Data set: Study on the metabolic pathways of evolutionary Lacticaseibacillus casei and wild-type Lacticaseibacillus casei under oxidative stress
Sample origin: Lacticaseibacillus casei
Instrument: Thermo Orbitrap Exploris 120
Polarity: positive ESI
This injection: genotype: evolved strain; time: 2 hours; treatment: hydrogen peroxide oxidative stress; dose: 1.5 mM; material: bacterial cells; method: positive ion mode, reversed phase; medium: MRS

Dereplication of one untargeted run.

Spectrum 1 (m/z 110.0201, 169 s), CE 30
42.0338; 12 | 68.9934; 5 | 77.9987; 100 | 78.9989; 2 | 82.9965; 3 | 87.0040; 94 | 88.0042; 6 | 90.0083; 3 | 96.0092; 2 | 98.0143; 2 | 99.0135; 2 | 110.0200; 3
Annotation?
Not annotated.

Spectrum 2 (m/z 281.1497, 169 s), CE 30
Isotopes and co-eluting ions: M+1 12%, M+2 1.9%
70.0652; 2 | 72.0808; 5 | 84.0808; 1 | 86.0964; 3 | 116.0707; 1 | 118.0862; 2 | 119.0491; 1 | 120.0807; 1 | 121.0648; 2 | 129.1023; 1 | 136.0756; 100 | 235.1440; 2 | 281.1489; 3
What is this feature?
[M+H]+ of Tyrosyl-Valine (C14H20N2O4); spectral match. CC(C)C(NC(=O)C(N)Cc1ccc(O)cc1)C(=O)O. Belongs to Carboxylic acids and derivatives.
Peak formulas, by exact mass: 281.1489 = C14H21N2O4+ precursor; 235.1440 = C13H19N2O2+ (CH2O2 lost); 136.0756 = C8H10NO+ tyrosine immonium; 121.0648 = C8H9O+; 119.0491 = C8H7O+; 118.0862 = C5H12NO2+; 116.0707 = C5H10NO2+; 86.0964 = C5H12N+; 72.0808 = C4H10N+ valine immonium; 70.0652 = C4H8N+

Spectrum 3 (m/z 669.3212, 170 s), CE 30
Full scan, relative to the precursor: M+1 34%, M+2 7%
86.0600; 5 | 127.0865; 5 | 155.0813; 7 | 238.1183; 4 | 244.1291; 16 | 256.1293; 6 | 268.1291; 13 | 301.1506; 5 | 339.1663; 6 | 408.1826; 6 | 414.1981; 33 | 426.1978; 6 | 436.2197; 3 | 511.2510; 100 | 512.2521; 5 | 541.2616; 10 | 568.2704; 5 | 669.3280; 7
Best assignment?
Not annotated.

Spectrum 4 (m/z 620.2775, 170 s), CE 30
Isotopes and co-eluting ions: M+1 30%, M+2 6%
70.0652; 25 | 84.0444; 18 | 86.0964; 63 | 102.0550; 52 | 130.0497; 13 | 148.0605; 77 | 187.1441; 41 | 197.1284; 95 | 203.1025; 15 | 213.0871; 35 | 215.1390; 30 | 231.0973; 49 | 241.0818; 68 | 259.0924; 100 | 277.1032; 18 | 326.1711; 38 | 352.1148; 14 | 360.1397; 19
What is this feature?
C25H42N5O13+; most likely C25H41N5O13 as [M+H]+. No structure assigned. Likely class: Polypeptides. Estimated probability 0.97.
Peak formulas, by exact mass: 360.1397 = C14H22N3O8+; 352.1148 = C17H20O8+•; 326.1711 = C15H24N3O5+; 277.1032 = C10H17N2O7+; 259.0924 = C10H15N2O6+; 241.0818 = C10H13N2O5+; 231.0973 = C9H15N2O5+; 215.1390 = C10H19N2O3+; 213.0871 = C9H13N2O4+; 203.1025 = C8H15N2O4+; 197.1284 = C10H17N2O2+; 187.1441 = C9H19N2O2+; 148.0605 = C5H10NO4+; 130.0497 = C5H8NO3+; 102.0550 = C4H8NO2+; 86.0964 = C5H12N+; 84.0444 = C4H6NO+; 70.0652 = C4H8N+
Structure candidates for C25H41N5O13 [M+H]+, most likely first: CC(C)CC(N)C(=O)NC(C(=O)NC(CCC(=O)O)C(=O)NC(CCC(=O)O)C(=O)NC(CCC(=O)O)C(=O)O)C(C)O (in silico) 0.09; CCC(C)C(N)C(=O)NC(C(=O)NC(CCC(=O)O)C(=O)NC(CCC(=O)O)C(=O)NC(CCC(=O)O)C(=O)O)C(C)O (in silico) 0.04; not listed 0.87

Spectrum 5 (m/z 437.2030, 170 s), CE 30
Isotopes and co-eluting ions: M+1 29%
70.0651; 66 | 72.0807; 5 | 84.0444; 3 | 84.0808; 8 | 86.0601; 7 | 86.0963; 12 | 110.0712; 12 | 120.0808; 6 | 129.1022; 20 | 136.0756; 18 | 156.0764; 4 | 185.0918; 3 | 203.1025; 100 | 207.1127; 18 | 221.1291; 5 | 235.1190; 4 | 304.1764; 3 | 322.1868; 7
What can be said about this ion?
C20H29N4O7+; most likely C20H28N4O7 as [M+H]+. No structure assigned. Likely class: Polypeptides. Estimated probability 0.95.
Peak formulas, by exact mass: 235.1190 = C11H15N4O2+; 221.1291 = C12H17N2O2+; 207.1127 = C11H15N2O2+; 203.1025 = C8H15N2O4+; 156.0764 = C6H10N3O2+; 136.0756 = C8H10NO+; 129.1022 = C6H13N2O+; 120.0808 = C8H10N+; 110.0712 = C5H8N3+; 86.0963 = C5H12N+; 86.0601 = C4H8NO+; 84.0808 = C5H10N+; 72.0807 = C4H10N+; 70.0651 = C4H8N+
Structure candidates for C20H28N4O7 [M+H]+, most likely first: CC(NC(=O)C(N)Cc1ccc(O)cc1)C(=O)N1CCCC1C(=O)NC(CO)C(=O)O (in silico) 0.10; CC(N)C(=O)NC(Cc1ccc(O)cc1)C(=O)N1CCCC1C(=O)NC(CO)C(=O)O (in silico) 0.06; not listed 0.84

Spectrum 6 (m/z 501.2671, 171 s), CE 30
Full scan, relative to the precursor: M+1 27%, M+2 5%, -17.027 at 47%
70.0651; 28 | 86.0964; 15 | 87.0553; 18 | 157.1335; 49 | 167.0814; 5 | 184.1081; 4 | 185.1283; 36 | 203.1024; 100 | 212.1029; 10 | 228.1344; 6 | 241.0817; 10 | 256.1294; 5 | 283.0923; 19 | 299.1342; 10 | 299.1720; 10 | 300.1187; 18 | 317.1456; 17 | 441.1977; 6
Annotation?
C21H37N6O8+; most likely C21H36N6O8 as [M+H]+. No structure assigned. Estimated probability 0.98.
Peak formulas, by exact mass: 441.1977 = C19H29N4O8+ (C2H8N2 lost); 317.1456 = C12H21N4O6+; 300.1187 = C12H18N3O6+; 299.1720 = C13H23N4O4+; 299.1342 = C12H19N4O5+; 283.0923 = C12H15N2O6+; 256.1294 = C11H18N3O4+; 241.0817 = C10H13N2O5+; 228.1344 = C10H18N3O3+; 212.1029 = C9H14N3O3+; 203.1024 = C8H15N2O4+; 185.1283 = C9H17N2O2+; 184.1081 = C8H14N3O2+; 167.0814 = C8H11N2O2+; 157.1335 = C8H17N2O+; 87.0553 = C3H7N2O+; 86.0964 = C5H12N+; 70.0651 = C4H8N+

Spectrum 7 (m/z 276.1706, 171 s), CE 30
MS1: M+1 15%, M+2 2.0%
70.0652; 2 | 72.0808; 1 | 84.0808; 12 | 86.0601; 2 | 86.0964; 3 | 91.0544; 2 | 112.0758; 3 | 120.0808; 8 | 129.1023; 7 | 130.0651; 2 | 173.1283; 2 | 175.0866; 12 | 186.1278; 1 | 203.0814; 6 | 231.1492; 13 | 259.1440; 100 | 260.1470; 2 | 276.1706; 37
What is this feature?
C15H22N3O2+; most likely C15H21N3O2 as [M+H]+. No structure assigned. Likely class: Carboxylic acids and derivatives. Estimated probability 0.71.
Peak formulas, by exact mass: 276.1706 = C15H22N3O2+ precursor; 259.1440 = C15H19N2O2+ (NH3 lost); 231.1492 = C14H19N2O+ (CH3NO lost); 203.0814 = C11H11N2O2+ (C4H11N lost); 175.0866 = C10H11N2O+; 129.1023 = C6H13N2O+; 120.0808 = C8H10N+; 84.0808 = C5H10N+
Structure candidates for C15H21N3O2 [M+H]+, most likely first: 3-(4-aminobutyl)-6-benzylpiperazine-2,5-dione, NCCCCC1NC(=O)C(Cc2ccccc2)NC1=O 0.39; not listed 0.61

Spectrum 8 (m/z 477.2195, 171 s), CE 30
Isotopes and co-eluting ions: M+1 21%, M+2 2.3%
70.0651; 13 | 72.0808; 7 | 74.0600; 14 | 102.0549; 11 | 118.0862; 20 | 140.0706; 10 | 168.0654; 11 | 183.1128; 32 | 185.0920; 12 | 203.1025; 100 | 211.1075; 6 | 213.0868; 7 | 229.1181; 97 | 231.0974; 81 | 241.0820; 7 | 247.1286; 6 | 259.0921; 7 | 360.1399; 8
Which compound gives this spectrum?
C19H33N4O10+; most likely C19H32N4O10 as [M+H]+. No structure assigned. Likely class: Polypeptides. Estimated probability 1.00.
Peak formulas, by exact mass: 360.1399 = C14H22N3O8+; 259.0921 = C10H15N2O6+; 247.1286 = C10H19N2O5+; 241.0820 = C10H13N2O5+; 231.0974 = C9H15N2O5+; 229.1181 = C10H17N2O4+; 213.0868 = C9H13N2O4+; 211.1075 = C10H15N2O3+; 203.1025 = C8H15N2O4+; 185.0920 = C8H13N2O3+; 183.1128 = C9H15N2O2+; 168.0654 = C8H10NO3+; 140.0706 = C7H10NO2+; 118.0862 = C5H12NO2+; 102.0549 = C4H8NO2+; 74.0600 = C3H8NO+; 72.0808 = C4H10N+; 70.0651 = C4H8N+
Structure candidates for C19H32N4O10 [M+H]+, most likely first: CC(C)C(NC(=O)C(CCC(=O)O)NC(=O)C(CCC(=O)O)NC(=O)C(N)C(C)O)C(=O)O (in silico) 0.16; not listed 0.84

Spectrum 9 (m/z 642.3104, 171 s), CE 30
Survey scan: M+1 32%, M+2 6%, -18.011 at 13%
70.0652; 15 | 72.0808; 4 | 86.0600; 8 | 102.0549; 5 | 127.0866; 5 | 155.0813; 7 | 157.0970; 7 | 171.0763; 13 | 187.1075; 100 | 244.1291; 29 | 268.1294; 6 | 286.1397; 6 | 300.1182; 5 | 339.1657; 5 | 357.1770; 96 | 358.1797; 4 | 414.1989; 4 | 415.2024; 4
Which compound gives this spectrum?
C27H44N7O11+; most likely C27H43N7O11 as [M+H]+. No structure assigned. Estimated probability 0.92.
Peak formulas, by exact mass: 357.1770 = C15H25N4O6+; 300.1182 = C12H18N3O6+; 286.1397 = C12H20N3O5+; 244.1291 = C10H18N3O4+; 187.1075 = C8H15N2O3+; 171.0763 = C7H11N2O3+; 157.0970 = C7H13N2O2+; 155.0813 = C7H11N2O2+; 127.0866 = C6H11N2O+; 102.0549 = C4H8NO2+; 86.0600 = C4H8NO+; 72.0808 = C4H10N+; 70.0652 = C4H8N+

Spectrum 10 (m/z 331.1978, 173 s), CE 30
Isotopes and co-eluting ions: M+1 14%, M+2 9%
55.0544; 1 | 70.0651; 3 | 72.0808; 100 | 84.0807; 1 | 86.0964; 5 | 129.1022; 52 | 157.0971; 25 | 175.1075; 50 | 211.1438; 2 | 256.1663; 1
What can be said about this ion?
C14H27N4O5+; most likely C14H26N4O5 as [M+H]+. No structure assigned. Estimated probability 0.98.
Peak formulas, by exact mass: 175.1075 = C7H15N2O3+; 157.0971 = C7H13N2O2+; 129.1022 = C6H13N2O+; 86.0964 = C5H12N+; 72.0808 = C4H10N+

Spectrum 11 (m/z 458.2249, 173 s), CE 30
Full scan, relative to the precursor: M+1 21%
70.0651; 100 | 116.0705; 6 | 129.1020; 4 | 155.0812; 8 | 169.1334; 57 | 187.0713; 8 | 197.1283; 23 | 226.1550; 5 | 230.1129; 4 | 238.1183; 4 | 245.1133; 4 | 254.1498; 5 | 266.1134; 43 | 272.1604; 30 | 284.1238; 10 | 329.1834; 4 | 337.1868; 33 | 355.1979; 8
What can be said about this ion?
C19H32N5O8+; most likely C19H31N5O8 as [M+H]+. No structure assigned. Likely class: Polypeptides. Estimated probability 0.99.
Peak formulas, by exact mass: 355.1979 = C16H27N4O5+; 337.1868 = C16H25N4O4+; 284.1238 = C12H18N3O5+; 272.1604 = C12H22N3O4+; 266.1134 = C12H16N3O4+; 254.1498 = C12H20N3O3+; 245.1133 = C10H17N2O5+; 238.1183 = C11H16N3O3+; 230.1129 = C9H16N3O4+; 226.1550 = C11H20N3O2+; 197.1283 = C10H17N2O2+; 187.0713 = C7H11N2O4+; 169.1334 = C9H17N2O+; 155.0812 = C7H11N2O2+; 116.0705 = C5H10NO2+; 70.0651 = C4H8N+
Structure candidates for C19H31N5O8 [M+H]+, most likely first: CC(C)C(NC(=O)C1CCCN1C(=O)CNC(=O)C(N)CCC(=O)O)C(=O)NCC(=O)O (in silico) 0.15; CC(C)C(NC(=O)C1CCCN1C(=O)C(CCC(=O)O)NC(=O)CN)C(=O)NCC(=O)O (in silico) 0.03; not listed 0.82

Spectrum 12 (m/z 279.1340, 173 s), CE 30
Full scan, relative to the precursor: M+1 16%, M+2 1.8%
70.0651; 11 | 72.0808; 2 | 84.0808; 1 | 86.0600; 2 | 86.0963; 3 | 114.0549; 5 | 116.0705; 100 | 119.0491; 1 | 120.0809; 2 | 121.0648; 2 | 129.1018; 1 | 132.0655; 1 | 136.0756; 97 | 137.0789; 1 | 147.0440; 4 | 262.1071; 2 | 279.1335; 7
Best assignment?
[M+H]+ of tyrosyl-proline (C14H18N2O4); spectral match. NC(Cc1ccc(O)cc1)C(=O)N1CCCC1C(=O)O Regioisomers cannot be ruled out by MS2. Class: Carboxylic acids and derivatives.
Peak formulas, by exact mass: 279.1335 = C14H19N2O4+ precursor; 262.1071 = C14H16NO4+ (NH3 lost); 147.0440 = C9H7O2+; 136.0756 = C8H10NO+ tyrosine immonium; 121.0648 = C8H9O+; 120.0809 = C8H10N+ phenylalanine immonium; 119.0491 = C8H7O+; 116.0705 = C5H10NO2+; 114.0549 = C5H8NO2+; 86.0963 = C5H12N+; 84.0808 = C5H10N+; 72.0808 = C4H10N+; 70.0651 = C4H8N+ pyrrolinium (proline/pyrrolidine immonium)

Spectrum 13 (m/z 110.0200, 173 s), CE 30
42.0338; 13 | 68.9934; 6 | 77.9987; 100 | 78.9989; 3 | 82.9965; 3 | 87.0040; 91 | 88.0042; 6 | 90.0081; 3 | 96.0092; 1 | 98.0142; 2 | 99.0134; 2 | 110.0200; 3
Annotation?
Unassigned.

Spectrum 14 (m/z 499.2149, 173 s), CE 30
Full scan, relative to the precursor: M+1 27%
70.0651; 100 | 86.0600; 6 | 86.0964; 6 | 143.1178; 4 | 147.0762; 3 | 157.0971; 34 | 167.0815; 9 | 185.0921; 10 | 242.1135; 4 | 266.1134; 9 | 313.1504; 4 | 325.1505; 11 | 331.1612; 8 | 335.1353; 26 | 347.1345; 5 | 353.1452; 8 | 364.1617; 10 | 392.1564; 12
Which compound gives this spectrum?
C20H31N6O9+; most likely C20H30N6O9 as [M+H]+. No structure assigned. Estimated probability 0.92.
Peak formulas, by exact mass: 392.1564 = C17H22N5O6+; 364.1617 = C16H22N5O5+; 353.1452 = C15H21N4O6+; 335.1353 = C15H19N4O5+; 331.1612 = C13H23N4O6+; 325.1505 = C14H21N4O5+; 266.1134 = C12H16N3O4+; 242.1135 = C10H16N3O4+; 185.0921 = C8H13N2O3+; 167.0815 = C8H11N2O2+; 157.0971 = C7H13N2O2+; 143.1178 = C7H15N2O+; 86.0964 = C5H12N+; 86.0600 = C4H8NO+; 70.0651 = C4H8N+
Structure candidates for C20H30N6O9 [M+H]+, most likely first: CC(NC(=O)CNC(=O)C(CO)NC(=O)C1CCCN1C(=O)CNC(=O)C1CCC(=O)N1)C(=O)O (in silico) 0.20; not listed 0.80

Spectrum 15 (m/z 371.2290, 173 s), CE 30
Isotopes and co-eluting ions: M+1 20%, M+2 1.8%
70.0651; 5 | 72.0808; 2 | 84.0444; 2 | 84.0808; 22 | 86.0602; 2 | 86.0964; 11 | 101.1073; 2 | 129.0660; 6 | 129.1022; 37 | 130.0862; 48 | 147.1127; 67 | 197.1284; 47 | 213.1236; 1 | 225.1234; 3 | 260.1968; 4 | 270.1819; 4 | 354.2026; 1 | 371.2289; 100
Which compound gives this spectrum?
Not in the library, but it fragments like PyroGlu-Pro-Lys (NCCCCC(NC(=O)C1CCCN1C(=O)C1CCC(=O)N1)C(=O)O) offset by +16.0313 = +CH4. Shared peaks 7, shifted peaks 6. So [M+H]+ of C17H30N4O5. The link is tentative.
Peak formulas, by exact mass: 371.2289 = C17H31N4O5+ precursor; 260.1968 = C12H26N3O3+; 225.1234 = C11H17N2O3+; 213.1236 = C10H17N2O3+; 197.1284 = C10H17N2O2+; 147.1127 = C6H15N2O2+; 130.0862 = C6H12NO2+; 129.1022 = C6H13N2O+; 101.1073 = C5H13N2+; 86.0964 = C5H12N+; 84.0808 = C5H10N+; 84.0444 = C4H6NO+; 70.0651 = C4H8N+

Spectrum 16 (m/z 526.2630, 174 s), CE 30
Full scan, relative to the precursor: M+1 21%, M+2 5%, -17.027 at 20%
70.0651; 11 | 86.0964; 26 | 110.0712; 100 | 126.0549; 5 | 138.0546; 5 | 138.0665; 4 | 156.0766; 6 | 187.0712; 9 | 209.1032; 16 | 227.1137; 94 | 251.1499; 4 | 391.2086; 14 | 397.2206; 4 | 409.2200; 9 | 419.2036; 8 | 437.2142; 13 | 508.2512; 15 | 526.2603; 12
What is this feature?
C22H36N7O8+; most likely C22H35N7O8 as [M+H]+. No structure assigned. Likely class: Polypeptides. Estimated probability 0.98.
Peak formulas, by exact mass: 526.2603 = C22H36N7O8+ precursor; 508.2512 = C22H34N7O7+ (H2O lost); 437.2142 = C19H29N6O6+ (C3H7NO2 lost); 419.2036 = C19H27N6O5+; 409.2200 = C18H29N6O5+; 391.2086 = C18H27N6O4+; 227.1137 = C9H15N4O3+; 209.1032 = C9H13N4O2+; 187.0712 = C7H11N2O4+; 156.0766 = C6H10N3O2+; 138.0665 = C6H8N3O+; 138.0546 = C7H8NO2+; 126.0549 = C6H8NO2+; 110.0712 = C5H8N3+; 86.0964 = C5H12N+; 70.0651 = C4H8N+
Structure candidates for C22H35N7O8 [M+H]+, most likely first: CCC(C)C(NC(=O)CNC(=O)C(N)CCC(=O)O)C(=O)NC(Cc1cnc[nH]1)C(=O)NC(C)C(=O)O (in silico) 0.14; CC(C)CC(NC(=O)CNC(=O)C(N)CCC(=O)O)C(=O)NC(Cc1cnc[nH]1)C(=O)NC(C)C(=O)O 0.08; not listed 0.78

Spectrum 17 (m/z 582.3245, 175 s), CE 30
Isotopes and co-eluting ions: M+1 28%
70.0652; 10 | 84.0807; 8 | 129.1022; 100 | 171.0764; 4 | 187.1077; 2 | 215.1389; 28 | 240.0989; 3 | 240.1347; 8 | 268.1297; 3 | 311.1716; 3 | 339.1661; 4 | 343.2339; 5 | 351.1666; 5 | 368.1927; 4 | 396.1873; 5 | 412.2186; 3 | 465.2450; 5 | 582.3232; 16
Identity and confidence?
C26H44N7O8+; most likely C26H43N7O8 as [M+H]+. No structure assigned. Likely class: Polypeptides. Estimated probability 0.95.
Peak formulas, by exact mass: 582.3232 = C26H44N7O8+ precursor; 465.2450 = C21H33N6O6+; 396.1873 = C17H26N5O6+; 368.1927 = C16H26N5O5+; 351.1666 = C16H23N4O5+; 343.2339 = C16H31N4O4+; 240.1347 = C11H18N3O3+; 215.1389 = C10H19N2O3+; 129.1022 = C6H13N2O+; 84.0807 = C5H10N+; 70.0652 = C4H8N+

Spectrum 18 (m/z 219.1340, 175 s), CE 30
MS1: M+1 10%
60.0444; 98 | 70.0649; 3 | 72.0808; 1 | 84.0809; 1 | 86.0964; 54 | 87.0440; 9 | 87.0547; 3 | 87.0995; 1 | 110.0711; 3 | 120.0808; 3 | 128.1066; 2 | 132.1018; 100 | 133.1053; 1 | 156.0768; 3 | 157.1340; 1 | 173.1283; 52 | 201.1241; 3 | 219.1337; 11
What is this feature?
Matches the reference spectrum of Serylleucine. Formula C9H18N2O4, ion [M+H]+, structure C(CC(C)C)(NC(=O)C(N)CO)C(=O)O. Regioisomers cannot be ruled out by MS2. Compound class: Organic acids and derivatives > Carboxylic acids and derivatives.
Peak formulas, by exact mass: 219.1337 = C9H19N2O4+ precursor; 201.1241 = C9H17N2O3+ (H2O lost); 173.1283 = C8H17N2O2+ (CH2O2 lost); 132.1018 = C6H14NO2+ (C3H5NO2 lost); 128.1066 = C7H14NO+ (C2H5NO3 lost); 87.0547 = C3H7N2O+; 86.0964 = C5H12N+; 72.0808 = C4H10N+; 70.0649 = C4H8N+; 60.0444 = C2H6NO+

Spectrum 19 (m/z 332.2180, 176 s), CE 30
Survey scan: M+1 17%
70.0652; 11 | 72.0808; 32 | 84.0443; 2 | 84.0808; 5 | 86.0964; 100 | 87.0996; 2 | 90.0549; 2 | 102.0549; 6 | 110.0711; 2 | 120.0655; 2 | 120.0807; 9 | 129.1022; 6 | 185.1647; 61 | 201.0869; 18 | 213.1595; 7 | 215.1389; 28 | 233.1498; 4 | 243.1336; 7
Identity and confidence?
C15H30N3O5+; most likely C15H29N3O5 as [M+H]+. No structure assigned. Estimated probability 0.96.
Peak formulas, by exact mass: 243.1336 = C11H19N2O4+ (C4H11NO lost); 233.1498 = C10H21N2O4+ (C5H9NO lost); 215.1389 = C10H19N2O3+; 213.1595 = C11H21N2O2+; 201.0869 = C8H13N2O4+; 185.1647 = C10H21N2O+; 129.1022 = C6H13N2O+; 120.0807 = C8H10N+; 102.0549 = C4H8NO2+; 86.0964 = C5H12N+; 84.0808 = C5H10N+; 72.0808 = C4H10N+; 70.0652 = C4H8N+
Structure candidates for C15H29N3O5 [M+H]+, most likely first: Leu-Val-Thr, CC(C)CC(N)C(=O)NC(C(=O)NC(C(=O)O)C(C)O)C(C)C 0.09; Val-Leu-Thr, CC(C)CC(NC(=O)C(N)C(C)C)C(=O)NC(C(=O)O)C(C)O 0.05; Ile-Val-Thr, CCC(C)C(N)C(=O)NC(C(=O)NC(C(=O)O)C(C)O)C(C)C 0.04; not listed 0.82

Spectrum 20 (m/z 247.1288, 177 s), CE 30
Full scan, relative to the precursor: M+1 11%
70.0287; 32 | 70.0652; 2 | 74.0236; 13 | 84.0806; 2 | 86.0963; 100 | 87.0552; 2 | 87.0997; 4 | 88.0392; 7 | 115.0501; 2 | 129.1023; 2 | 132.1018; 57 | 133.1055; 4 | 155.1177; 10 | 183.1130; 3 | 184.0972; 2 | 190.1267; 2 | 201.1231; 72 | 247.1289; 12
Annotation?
C10H19N2O5+; most likely C10H18N2O5 as [M+H]+. No structure assigned. Estimated probability 0.99.
Peak formulas, by exact mass: 247.1289 = C10H19N2O5+ precursor; 201.1231 = C9H17N2O3+ (CH2O2 lost); 155.1177 = C8H15N2O+ (C2H4O4 lost); 132.1018 = C6H14NO2+; 88.0392 = C3H6NO2+; 86.0963 = C5H12N+; 74.0236 = C2H4NO2+; 70.0287 = C3H4NO+
Structure candidates for C10H18N2O5 [M+H]+, most likely first: beta-Aspartylleucine, CC(C)CC(NC(=O)CC(N)C(=O)O)C(=O)O 0.43; Asp-Ile, CCC(C)C(NC(=O)C(N)CC(=O)O)C(=O)O 0.03; not listed 0.54

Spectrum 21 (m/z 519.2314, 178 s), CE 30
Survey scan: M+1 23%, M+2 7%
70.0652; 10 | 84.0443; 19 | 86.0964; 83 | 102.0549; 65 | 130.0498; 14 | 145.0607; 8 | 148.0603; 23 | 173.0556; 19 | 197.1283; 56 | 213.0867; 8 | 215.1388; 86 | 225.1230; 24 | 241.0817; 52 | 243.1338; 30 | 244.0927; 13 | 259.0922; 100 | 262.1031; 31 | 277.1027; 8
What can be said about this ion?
C21H35N4O11+; most likely C21H34N4O11 as [M+H]+. No structure assigned. Likely class: Polypeptides. Estimated probability 0.97.
Peak formulas, by exact mass: 277.1027 = C10H17N2O7+; 262.1031 = C9H16N3O6+; 259.0922 = C10H15N2O6+; 244.0927 = C9H14N3O5+; 243.1338 = C11H19N2O4+; 241.0817 = C10H13N2O5+; 225.1230 = C11H17N2O3+; 215.1388 = C10H19N2O3+; 213.0867 = C9H13N2O4+; 197.1283 = C10H17N2O2+; 173.0556 = C6H9N2O4+; 148.0603 = C5H10NO4+; 145.0607 = C5H9N2O3+; 130.0498 = C5H8NO3+; 102.0549 = C4H8NO2+; 86.0964 = C5H12N+; 84.0443 = C4H6NO+; 70.0652 = C4H8N+
Structure candidates for C21H34N4O11 [M+H]+, most likely first: CC(C)CC(NC(=O)C(N)CCC(=O)O)C(=O)NC(CCC(=O)O)C(=O)NC(CCC(=O)O)C(=O)O (in silico) 0.15; not listed 0.85

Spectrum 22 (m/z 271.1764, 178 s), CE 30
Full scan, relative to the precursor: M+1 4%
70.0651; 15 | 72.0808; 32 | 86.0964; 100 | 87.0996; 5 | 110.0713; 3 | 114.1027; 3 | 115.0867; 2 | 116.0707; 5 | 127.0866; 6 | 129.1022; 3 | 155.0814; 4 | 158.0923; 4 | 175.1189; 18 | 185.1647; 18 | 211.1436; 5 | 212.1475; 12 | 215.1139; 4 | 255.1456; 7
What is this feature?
Best ion formula, uncertain: C12H23N4O3+. Estimated probability 0.81.
Peak formulas, by exact mass: 255.1456 = C11H19N4O3+ (CH4 lost); 211.1436 = C11H19N2O2+ (CH4N2O lost); 185.1647 = C10H21N2O+ (C2H2N2O2 lost); 175.1189 = C6H15N4O2+ (C6H8O lost); 127.0866 = C6H11N2O+; 116.0707 = C5H10NO2+; 86.0964 = C5H12N+; 72.0808 = C4H10N+; 70.0651 = C4H8N+

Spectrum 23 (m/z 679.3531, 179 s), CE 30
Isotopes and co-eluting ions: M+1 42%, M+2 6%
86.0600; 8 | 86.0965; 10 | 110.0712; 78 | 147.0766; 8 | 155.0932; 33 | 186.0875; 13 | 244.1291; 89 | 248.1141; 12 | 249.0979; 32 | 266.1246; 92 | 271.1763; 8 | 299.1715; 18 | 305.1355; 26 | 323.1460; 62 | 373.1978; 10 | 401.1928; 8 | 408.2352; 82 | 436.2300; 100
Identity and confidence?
C29H47N10O9+; most likely C29H46N10O9 as [M+H]+. No structure assigned. Likely class: Polypeptides. Estimated probability 0.98.
Peak formulas, by exact mass: 436.2300 = C19H30N7O5+; 408.2352 = C18H30N7O4+; 323.1460 = C13H19N6O4+; 305.1355 = C13H17N6O3+; 271.1763 = C12H23N4O3+; 266.1246 = C11H16N5O3+; 249.0979 = C11H13N4O3+; 248.1141 = C11H14N5O2+; 244.1291 = C10H18N3O4+; 186.0875 = C7H12N3O3+; 155.0932 = C6H11N4O+; 147.0766 = C5H11N2O3+; 110.0712 = C5H8N3+; 86.0965 = C5H12N+; 86.0600 = C4H8NO+
Structure candidates for C29H46N10O9 [M+H]+, most likely first: CC(C)CC(NC(=O)CNC(=O)C(CCC(N)=O)NC(=O)C(N)Cc1cnc[nH]1)C(=O)N1CCCC1C(=O)NC(CCC(N)=O)C(=O)O 0.46; CCC(C)C(NC(=O)CNC(=O)C(CCC(N)=O)NC(=O)C(N)Cc1cnc[nH]1)C(=O)N1CCCC1C(=O)NC(CCC(N)=O)C(=O)O (in silico) 0.05; not listed 0.49

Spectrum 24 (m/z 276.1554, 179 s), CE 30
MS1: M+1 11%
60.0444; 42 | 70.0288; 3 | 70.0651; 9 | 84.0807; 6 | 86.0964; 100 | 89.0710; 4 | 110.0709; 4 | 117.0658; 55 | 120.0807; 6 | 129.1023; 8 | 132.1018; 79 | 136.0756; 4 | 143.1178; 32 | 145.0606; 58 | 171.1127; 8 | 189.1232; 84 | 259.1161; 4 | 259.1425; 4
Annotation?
C11H22N3O5+; most likely C11H21N3O5 as [M+H]+. No structure assigned. Likely class: Carboxylic acids and derivatives. Estimated probability 1.00.
Peak formulas, by exact mass: 189.1232 = C8H17N2O3+ (C3H5NO2 lost); 171.1127 = C8H15N2O2+; 145.0606 = C5H9N2O3+; 143.1178 = C7H15N2O+; 132.1018 = C6H14NO2+; 129.1023 = C6H13N2O+; 120.0807 = C8H10N+; 117.0658 = C4H9N2O2+; 110.0709 = C5H8N3+; 86.0964 = C5H12N+; 84.0807 = C5H10N+; 70.0651 = C4H8N+; 60.0444 = C2H6NO+
Structure candidates for C11H21N3O5 [M+H]+, most likely first: Ser-Gly-Leu, CC(C)CC(NC(=O)CNC(=O)C(N)CO)C(=O)O 0.45; Ser-Gly-Ile, CCC(C)C(NC(=O)CNC(=O)C(N)CO)C(=O)O 0.05; not listed 0.50

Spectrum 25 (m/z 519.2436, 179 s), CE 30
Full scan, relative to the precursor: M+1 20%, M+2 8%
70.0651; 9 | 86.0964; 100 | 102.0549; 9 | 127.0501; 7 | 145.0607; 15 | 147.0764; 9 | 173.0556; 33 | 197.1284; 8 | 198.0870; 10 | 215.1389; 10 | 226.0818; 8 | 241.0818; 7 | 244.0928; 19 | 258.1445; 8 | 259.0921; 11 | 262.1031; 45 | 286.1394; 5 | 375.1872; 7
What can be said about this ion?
Formula only (level 4): C23H33F3N4O6, [M+H]+.
Peak formulas, by exact mass: 375.1872 = C21H25F2N2O2+; 286.1394 = C12H20N3O5+; 258.1445 = C11H20N3O4+; 226.0818 = C9H12N3O4+; 215.1389 = C10H19N2O3+; 198.0870 = C8H12N3O3+; 197.1284 = C10H17N2O2+; 173.0556 = C6H9N2O4+; 147.0764 = C5H11N2O3+; 145.0607 = C5H9N2O3+; 127.0501 = C5H7N2O2+; 102.0549 = C4H8NO2+; 86.0964 = C5H12N+; 70.0651 = C4H8N+

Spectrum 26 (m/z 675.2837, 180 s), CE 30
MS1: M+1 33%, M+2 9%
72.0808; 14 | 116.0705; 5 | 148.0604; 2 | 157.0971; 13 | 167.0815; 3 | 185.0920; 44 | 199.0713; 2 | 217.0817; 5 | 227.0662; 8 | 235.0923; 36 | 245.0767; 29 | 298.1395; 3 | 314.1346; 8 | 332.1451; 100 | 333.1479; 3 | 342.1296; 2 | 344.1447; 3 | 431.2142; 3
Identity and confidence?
C27H43N6O14+; most likely C27H42N6O14 as [M+H]+. No structure assigned. Likely class: Polypeptides. Estimated probability 0.98.
Peak formulas, by exact mass: 332.1451 = C13H22N3O7+; 314.1346 = C13H20N3O6+; 245.0767 = C9H13N2O6+; 235.0923 = C8H15N2O6+; 227.0662 = C9H11N2O5+; 217.0817 = C8H13N2O5+; 185.0920 = C8H13N2O3+; 157.0971 = C7H13N2O2+; 116.0705 = C5H10NO2+; 72.0808 = C4H10N+

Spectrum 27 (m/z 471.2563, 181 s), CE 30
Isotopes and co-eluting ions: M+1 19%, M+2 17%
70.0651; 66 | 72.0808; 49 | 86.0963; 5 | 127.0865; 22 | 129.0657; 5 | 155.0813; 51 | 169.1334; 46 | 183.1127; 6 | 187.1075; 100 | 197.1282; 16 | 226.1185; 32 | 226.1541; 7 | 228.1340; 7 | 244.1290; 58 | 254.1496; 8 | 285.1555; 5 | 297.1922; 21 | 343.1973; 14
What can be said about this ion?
C20H35N6O7+; most likely C20H34N6O7 as [M+H]+. No structure assigned. Estimated probability 0.91.
Peak formulas, by exact mass: 343.1973 = C15H27N4O5+; 297.1922 = C14H25N4O3+; 285.1555 = C12H21N4O4+; 254.1496 = C12H20N3O3+; 244.1290 = C10H18N3O4+; 228.1340 = C10H18N3O3+; 226.1541 = C11H20N3O2+; 226.1185 = C10H16N3O3+; 197.1282 = C10H17N2O2+; 187.1075 = C8H15N2O3+; 183.1127 = C9H15N2O2+; 169.1334 = C9H17N2O+; 155.0813 = C7H11N2O2+; 129.0657 = C5H9N2O2+; 127.0865 = C6H11N2O+; 86.0963 = C5H12N+; 72.0808 = C4H10N+; 70.0651 = C4H8N+

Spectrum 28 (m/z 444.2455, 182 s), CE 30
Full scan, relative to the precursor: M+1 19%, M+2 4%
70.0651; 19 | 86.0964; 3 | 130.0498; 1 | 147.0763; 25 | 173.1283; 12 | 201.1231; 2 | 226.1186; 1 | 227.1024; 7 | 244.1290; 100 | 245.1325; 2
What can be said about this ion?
C19H34N5O7+; most likely C19H33N5O7 as [M+H]+. No structure assigned. Estimated probability 0.98.
Peak formulas, by exact mass: 244.1290 = C10H18N3O4+; 227.1024 = C10H15N2O4+; 173.1283 = C8H17N2O2+; 147.0763 = C5H11N2O3+; 70.0651 = C4H8N+
Structure candidates for C19H33N5O7 [M+H]+, most likely first: CCC(C)C(NC(=O)C(N)CO)C(=O)N1CCCC1C(=O)NC(CCC(N)=O)C(=O)O (in silico) 0.13; CC(C)CC(NC(=O)C(N)CO)C(=O)N1CCCC1C(=O)NC(CCC(N)=O)C(=O)O (in silico) 0.06; not listed 0.81

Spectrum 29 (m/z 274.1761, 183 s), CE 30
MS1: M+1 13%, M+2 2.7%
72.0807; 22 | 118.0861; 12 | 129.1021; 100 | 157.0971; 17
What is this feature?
C12H24N3O4+; most likely C12H23N3O4 as [M+H]+. No structure assigned. Estimated probability 1.00.
Peak formulas, by exact mass: 157.0971 = C7H13N2O2+; 129.1021 = C6H13N2O+; 118.0861 = C5H12NO2+; 72.0807 = C4H10N+
Structure candidates for C12H23N3O4 [M+H]+, most likely first: Gly-Val-Val, CC(C)C(NC(=O)C(NC(=O)CN)C(C)C)C(=O)O 0.45; Val-Gly-Val, CC(C)C(N)C(=O)NCC(=O)NC(C(=O)O)C(C)C 0.05; not listed 0.50
